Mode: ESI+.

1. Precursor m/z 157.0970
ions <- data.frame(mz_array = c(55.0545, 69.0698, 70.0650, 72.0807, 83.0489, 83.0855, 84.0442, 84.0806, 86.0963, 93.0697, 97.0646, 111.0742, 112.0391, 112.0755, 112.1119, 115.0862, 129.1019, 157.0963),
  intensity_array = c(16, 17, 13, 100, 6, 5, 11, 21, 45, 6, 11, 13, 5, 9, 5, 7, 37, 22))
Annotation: Composition C7H13N2O2+; not identified further. RT = 1.4 min.
Assigned peaks: 55.0545 C4H7+ | 69.0698 C5H9+ loss of C2H4N2O2 | 70.0650 C4H8N+ loss of C3H5NO2 | 72.0807 C4H10N+ loss of C3H3NO2 | 83.0489 C5H7O+ loss of C2H6N2O | 83.0855 C6H11+ loss of CH2N2O2 | 84.0442 C4H6NO+ loss of C3H7NO | 84.0806 C5H10N+ loss of C2H3NO2 | 86.0963 C5H12N+ loss of C2HNO2 | 97.0646 C6H9O+ loss of CH4N2O | 112.0391 C5H6NO2+ loss of C2H7N | 112.0755 C6H10NO+ loss of CH3NO | 115.0862 C5H11N2O+ loss of C2H2O | 129.1019 C6H13N2O+ loss of CO | 157.0963 C7H13N2O2+ (precursor)

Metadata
Species: Mus musculus
Acquired on: Q Exactive
Preparation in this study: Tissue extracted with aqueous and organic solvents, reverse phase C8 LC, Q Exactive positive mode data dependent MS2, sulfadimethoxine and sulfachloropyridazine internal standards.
Sample metadata: setting: duodenum; distance from anus: 50 cm; treatment: Trypanosoma cruzi infection; time: 12 days post infection; method: C8 reverse phase, positive mode, Q Exactive ddMS2; health: Chagas disease; material: small intestine tissue
Title: Mice GIMap Small-Intestine Positive
Repository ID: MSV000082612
